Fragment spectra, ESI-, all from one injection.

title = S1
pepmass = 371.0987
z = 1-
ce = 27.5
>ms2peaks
59.014|5.1% (C2H3O2-)
71.014|5.1% (C3H3O2-)
75.009|24.7% (C2H3O3-)
85.030|11.3% (C4H5O2-)
99.009|16.2% (C4H3O3-)
129.019|16.2% (C5H5O4-)
134.037|16.4% (C8H6O2-•)
147.030|11.6% (C5H7O5-)
147.045|15.0% (C9H7O2-)
149.024|54.9% (C8H5O3-)
164.048|100.0% (C9H8O3-•)
165.040|56.4% (C5H9O6-)
177.041|12.4% (C6H9O6-)
179.071|8.0% (C10H11O3-)
193.051|17.6% (C10H9O4-)
195.051|13.7% (C6H11O7-)
223.061|73.5% (C11H11O5-)
371.099|88.6% (C16H19O10- (precursor))
//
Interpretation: Likely formula C16H20O10 ([M-H]-, ion C16H19O10-).

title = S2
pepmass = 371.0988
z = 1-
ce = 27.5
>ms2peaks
59.014|4.8% (C2H3O2-)
91.019|9.6%
135.009|23.9%
167.035|100.0% (C8H7O4-)
371.097|4.9% (C16H19O10- (precursor))
//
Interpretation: Likely formula C16H20O10 ([M-H]-, ion C16H19O10-).

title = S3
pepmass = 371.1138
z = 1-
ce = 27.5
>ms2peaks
59.014|12.5% (C2H3O2-)
98.001|4.5% (C4H2O3-•)
123.009|13.3%
124.016|9.1% (C6H4O3-•)
130.087|6.6%
136.017|5.1% (C7H4O3-•)
161.025|13.1% (C9H5O3-)
163.040|6.8% (C9H7O3-)
175.040|9.5% (C10H7O3-)
176.048|3.9% (C10H8O3-•)
190.028|13.2% (C10H6O4-•)
191.072|5.1% (C11H11O3-)
204.043|7.3% (C11H8O4-•)
205.051|24.1% (C11H9O4-)
327.193|5.8%
341.066|5.8% (C18H13O7- (C2H6 lost))
356.090|10.2% (C19H16O7-•)
371.114|100.0% (C20H19O7- (precursor))
//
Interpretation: Ion formula C20H19O7-; adduct and structure open.

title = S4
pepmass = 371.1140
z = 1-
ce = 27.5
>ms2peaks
59.014|8.3% (C2H3O2-)
121.029|12.1% (C7H5O2-)
133.066|4.4% (C9H9O-)
149.024|100.0% (C8H5O3-)
164.048|14.4% (C9H8O3-•)
237.056|4.7% (C15H9O3-)
311.221|8.8%
312.101|8.1%
327.124|8.7% (C19H19O5- (CO2 lost))
371.114|69.2% (C20H19O7- (precursor))
//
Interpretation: Ion formula C20H19O7-; adduct and structure open.

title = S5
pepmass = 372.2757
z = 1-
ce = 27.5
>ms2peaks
59.014|100.0% (C2H3O2-)
//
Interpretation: Likely formula C20H39NO5 ([M-H]-, ion C20H38NO5-).

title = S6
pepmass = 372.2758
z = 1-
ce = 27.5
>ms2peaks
70.030|0.8% (C3H4NO-)
73.029|7.0% (C3H5O2-)
74.025|16.9% (C2H4NO2-)
98.025|2.4% (C4H4NO2-)
100.040|2.8% (C4H6NO2-)
116.036|1.3% (C4H6NO3-)
118.051|11.0% (C4H8NO3-)
130.051|0.8% (C5H8NO3-)
223.207|7.7% (C15H27O-)
235.208|1.0% (C16H27O-)
253.218|9.4% (C16H29O2-)
354.265|5.3% (C20H36NO4- (H2O lost))
372.276|100.0% (C20H38NO5- (precursor))
//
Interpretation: Ion formula C20H38NO5-; adduct and structure open.

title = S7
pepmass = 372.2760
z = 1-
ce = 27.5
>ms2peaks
59.014|100.0% (C2H3O2-)
61.988|4.0%
//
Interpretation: Ion formula C20H38NO5-; adduct and structure open.

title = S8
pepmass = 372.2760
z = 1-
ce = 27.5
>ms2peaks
59.014|100.0% (C2H3O2-)
75.009|13.5% (C2H3O3-)
118.051|15.5% (C4H8NO3-)
130.051|5.9% (C5H8NO3-)
219.266|4.2%
320.851|4.2%
372.276|58.0% (C20H38NO5- (precursor))
//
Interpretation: Likely formula C20H39NO5 ([M-H]-, ion C20H38NO5-).

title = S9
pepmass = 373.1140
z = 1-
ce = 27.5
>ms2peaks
166.027|28.2% (C8H6O4-•)
167.035|4.6% (C8H7O4-)
181.051|100.0% (C9H9O4-)
196.038|16.1% (C9H8O5-•)
211.061|72.6% (C10H11O5-)
373.114|60.7% (C16H21O10- (precursor))
//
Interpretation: Likely formula C16H22O10 ([M-H]-, ion C16H21O10-).

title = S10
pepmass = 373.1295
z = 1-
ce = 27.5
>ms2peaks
68.998|8.5% (C3HO2-)
108.022|18.8% (C6H4O2-•)
123.009|8.6%
123.045|44.6% (C7H7O2-)
146.037|19.9% (C9H6O2-•)
150.032|14.7% (C8H6O3-•)
161.025|9.2% (C9H5O3-)
161.061|10.2% (C10H9O2-)
164.048|16.0% (C9H8O3-•)
177.056|31.9% (C10H9O3-)
178.027|50.2% (C9H6O4-•)
179.072|26.8% (C10H11O3-)
181.123|19.2%
193.051|57.7% (C10H9O4-)
211.061|18.4% (C10H11O5-)
313.110|18.2% (C18H17O5- (C2H4O2 lost))
343.118|11.1% (C19H19O6- (CH2O lost))
373.130|100.0% (C20H21O7- (precursor))
//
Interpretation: Ion formula C20H21O7-; adduct and structure open.

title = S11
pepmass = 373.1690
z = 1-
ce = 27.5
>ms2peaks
59.014|15.7% (C2H3O2-)
63.962|56.3%
75.009|3.8% (C2H3O3-)
79.957|81.9%
80.965|45.1% (HO3S-)
119.988|7.8%
137.097|3.5% (C9H13O-)
171.103|8.6% (C9H15O3-)
173.064|10.0% (C8H13O2S-)
189.059|73.5% (C8H13O3S-)
201.113|11.4% (C10H17O4-)
355.159|11.2% (C18H27O5S- (H2O lost))
373.169|100.0% (C18H29O6S- (precursor))
//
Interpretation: Likely formula C18H30O6S ([M-H]-, ion C18H29O6S-).

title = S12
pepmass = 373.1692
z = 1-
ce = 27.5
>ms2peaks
63.962|44.9%
79.957|85.9%
80.965|27.2% (HO3S-)
96.960|4.9% (HO4S-)
149.028|20.6% (C5H9O3S-)
223.170|15.9% (C14H23O2-)
235.171|7.8% (C15H23O2-)
275.201|10.4%
293.213|13.6% (C18H29O3- (SO3 lost))
355.159|5.6% (C18H27O5S- (H2O lost))
373.169|100.0% (C18H29O6S- (precursor))
//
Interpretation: Likely formula C18H30O6S ([M-H]-, ion C18H29O6S-).

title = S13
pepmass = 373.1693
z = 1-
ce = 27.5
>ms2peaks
59.014|18.5% (C2H3O2-)
63.962|26.5%
79.957|70.4%
80.965|50.0% (HO3S-)
96.960|5.8% (HO4S-)
119.988|4.7%
223.170|25.0% (C14H23O2-)
235.171|6.8% (C15H23O2-)
251.165|6.5% (C15H23O3-)
275.202|6.4% (C18H27O2- (H2O4S lost))
291.197|5.1% (C18H27O3- (H2O3S lost))
293.212|6.3% (C18H29O3- (SO3 lost))
309.207|5.7% (C18H29O4- (O2S lost))
355.158|15.4% (C18H27O5S- (H2O lost))
373.169|100.0% (C18H29O6S- (precursor))
//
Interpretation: Likely formula C18H30O6S ([M-H]-, ion C18H29O6S-).

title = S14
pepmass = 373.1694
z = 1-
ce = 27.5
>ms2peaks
59.014|8.4% (C2H3O2-)
63.962|50.7%
79.957|98.0%
80.965|17.1% (HO3S-)
123.045|5.9% (C7H7O2-)
149.028|6.8% (C5H9O3S-)
183.139|14.4% (C11H19O2-)
189.059|9.9% (C8H13O3S-)
201.113|7.6% (C10H17O4-)
293.212|18.9% (C18H29O3- (SO3 lost))
341.197|6.2% (C18H29O6- (S lost))
373.169|100.0% (C18H29O6S- (precursor))
//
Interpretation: Likely formula C18H30O6S ([M-H]-, ion C18H29O6S-).

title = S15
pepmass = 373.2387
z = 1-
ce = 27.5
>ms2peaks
59.014|68.6% (C2H3O2-)
108.022|17.2% (C6H4O2-•)
122.037|5.0%
123.045|42.2% (C7H7O2-)
167.035|3.1% (C8H7O4-)
176.084|14.9% (C11H12O2-•)
192.115|4.1%
236.105|9.8% (C13H16O4-•)
244.147|23.8% (C16H20O2-•)
260.178|8.7% (C17H24O2-•)
304.168|13.4% (C18H24O4-•)
313.217|10.7% (C21H29O2- (C2H4O2 lost))
329.250|17.4% (C22H33O2- (CO2 lost))
373.239|100.0% (C23H33O4- (precursor))
//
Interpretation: Ion formula C23H33O4-; adduct and structure open.

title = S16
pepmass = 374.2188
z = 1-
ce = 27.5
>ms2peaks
84.046|12.2% (C4H6NO-)
168.103|19.6% (C9H14NO2-)
170.119|11.1% (C9H16NO2-)
178.088|7.2% (C10H12NO2-)
196.098|11.3% (C10H14NO3-)
212.035|6.0%
214.109|100.0% (C10H16NO4-)
374.219|70.7% (C18H32NO7- (precursor))
//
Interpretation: Formula only (level 4): ion C18H32NO7-; adduct uncertain.

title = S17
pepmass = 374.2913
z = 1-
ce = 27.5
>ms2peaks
59.014|100.0% (C2H3O2-)
//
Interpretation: Ion formula C20H40NO5-; adduct and structure open.

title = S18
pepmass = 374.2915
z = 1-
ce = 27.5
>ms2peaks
59.014|100.0% (C2H3O2-)
314.270|4.7% (C18H36NO3- (C2H4O2 lost))
//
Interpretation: Ion formula C20H40NO5-; adduct and structure open.

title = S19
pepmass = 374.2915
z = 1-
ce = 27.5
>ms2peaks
59.014|100.0% (C2H3O2-)
314.271|5.3% (C18H36NO3- (C2H4O2 lost))
//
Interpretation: Ion formula C20H40NO5-; adduct and structure open.

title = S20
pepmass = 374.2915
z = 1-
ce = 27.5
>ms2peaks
59.014|100.0% (C2H3O2-)
201.113|5.0% (C10H17O4-)
314.271|9.4% (C18H36NO3- (C2H4O2 lost))
//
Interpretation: Likely formula C20H41NO5 ([M-H]-, ion C20H40NO5-).

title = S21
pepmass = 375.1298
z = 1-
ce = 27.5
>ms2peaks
59.014|100.0% (C2H3O2-)
71.014|28.5% (C3H3O2-)
85.029|8.6% (C4H5O2-)
89.024|42.7% (C3H5O3-)
97.029|26.9% (C5H5O2-)
101.024|30.1% (C4H5O3-)
113.024|12.7% (C5H5O3-)
115.040|51.5% (C5H7O3-)
119.035|25.3% (C4H7O4-)
179.056|7.4% (C6H11O6-)
277.093|33.8% (C11H17O8- (C5H6O2 lost))
375.130|36.9% (C16H23O10- (precursor))
//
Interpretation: Likely formula C16H24O10 ([M-H]-, ion C16H23O10-).

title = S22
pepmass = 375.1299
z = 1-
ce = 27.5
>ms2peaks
59.014|100.0% (C2H3O2-)
71.014|31.6% (C3H3O2-)
85.029|10.7% (C4H5O2-)
89.024|39.4% (C3H5O3-)
97.029|27.0% (C5H5O2-)
101.024|28.9% (C4H5O3-)
113.024|15.4% (C5H5O3-)
115.040|70.4% (C5H7O3-)
119.035|18.9% (C4H7O4-)
149.024|9.1% (C8H5O3-)
150.032|7.3%
165.056|8.5% (C9H9O3-)
179.057|5.7% (C6H11O6-)
195.066|4.8% (C10H11O4-)
277.093|33.4% (C11H17O8- (C5H6O2 lost))
312.100|5.5%
327.124|12.9%
375.130|34.1% (C16H23O10- (precursor))
//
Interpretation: Ion formula C16H23O10-; adduct and structure open.

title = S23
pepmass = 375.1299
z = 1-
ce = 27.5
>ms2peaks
59.014|100.0% (C2H3O2-)
71.014|31.6% (C3H3O2-)
85.029|10.7% (C4H5O2-)
89.024|39.4% (C3H5O3-)
97.029|27.0% (C5H5O2-)
101.024|28.9% (C4H5O3-)
113.024|15.4% (C5H5O3-)
115.040|70.4% (C5H7O3-)
119.035|18.9% (C4H7O4-)
149.024|9.1% (C8H5O3-)
150.032|7.3%
165.056|8.5% (C9H9O3-)
179.057|5.7% (C6H11O6-)
195.066|4.8% (C10H11O4-)
277.093|33.4% (C11H17O8- (C5H6O2 lost))
312.100|5.5%
327.124|12.9%
375.130|34.1% (C16H23O10- (precursor))
//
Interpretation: Ion formula C16H23O10-; adduct and structure open.

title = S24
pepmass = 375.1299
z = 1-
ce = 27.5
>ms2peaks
59.014|100.0% (C2H3O2-)
71.014|31.6% (C3H3O2-)
85.029|10.7% (C4H5O2-)
89.024|39.4% (C3H5O3-)
97.029|27.0% (C5H5O2-)
101.024|28.9% (C4H5O3-)
113.024|15.4% (C5H5O3-)
115.040|70.4% (C5H7O3-)
119.035|18.9% (C4H7O4-)
149.024|9.1% (C8H5O3-)
150.032|7.3%
165.056|8.5% (C9H9O3-)
179.057|5.7% (C6H11O6-)
195.066|4.8% (C10H11O4-)
277.093|33.4% (C11H17O8- (C5H6O2 lost))
312.100|5.5%
327.124|12.9%
375.130|34.1% (C16H23O10- (precursor))
//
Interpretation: Ion formula C16H23O10-; adduct and structure open.

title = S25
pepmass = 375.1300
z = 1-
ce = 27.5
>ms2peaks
67.019|4.0% (C4H3O-)
111.009|100.0% (C5H3O3-)
//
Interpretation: Likely formula C16H24O10 ([M-H]-, ion C16H23O10-).

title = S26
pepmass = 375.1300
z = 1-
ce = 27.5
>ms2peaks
59.014|100.0% (C2H3O2-)
71.014|37.2% (C3H3O2-)
85.030|9.0% (C4H5O2-)
89.024|47.9% (C3H5O3-)
97.029|25.0% (C5H5O2-)
101.024|26.8% (C4H5O3-)
113.024|10.4% (C5H5O3-)
115.040|53.7% (C5H7O3-)
119.035|25.1% (C4H7O4-)
179.056|4.8% (C6H11O6-)
277.093|35.3% (C11H17O8- (C5H6O2 lost))
375.131|44.5% (C16H23O10- (precursor))
//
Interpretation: Likely formula C16H24O10 ([M-H]-, ion C16H23O10-).

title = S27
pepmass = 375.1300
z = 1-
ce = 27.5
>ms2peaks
59.014|79.5% (C2H3O2-)
71.014|36.3% (C3H3O2-)
85.030|5.8% (C4H5O2-)
89.024|68.9% (C3H5O3-)
97.029|15.4% (C5H5O2-)
101.024|34.5% (C4H5O3-)
113.024|22.5% (C5H5O3-)
119.035|24.3% (C4H7O4-)
277.093|100.0% (C11H17O8- (C5H6O2 lost))
375.130|23.6% (C16H23O10- (precursor))
//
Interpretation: Likely formula C16H24O10 ([M-H]-, ion C16H23O10-).

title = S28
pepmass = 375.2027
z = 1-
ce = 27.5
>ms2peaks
59.014|39.3% (C2H3O2-)
71.014|17.7% (C3H3O2-)
85.030|4.4% (C4H5O2-)
89.024|21.0% (C3H5O3-)
101.024|16.2% (C4H5O3-)
113.025|9.7% (C5H5O3-)
119.035|7.9% (C4H7O4-)
195.139|14.1% (C12H19O2-)
213.150|4.9% (C12H21O3-)
375.203|100.0% (C18H31O8- (precursor))
//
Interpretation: Ion formula C18H31O8-; adduct and structure open.

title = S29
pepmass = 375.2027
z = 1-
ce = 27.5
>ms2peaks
59.014|100.0% (C2H3O2-)
101.024|5.0% (C4H5O3-)
315.181|16.3% (C16H27O6- (C2H4O2 lost))
375.203|11.2% (C18H31O8- (precursor))
//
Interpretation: Ion formula C18H31O8-; adduct and structure open.

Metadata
Source given for the study: Coptis chinensis
Acquired on: Q Exactive
Title: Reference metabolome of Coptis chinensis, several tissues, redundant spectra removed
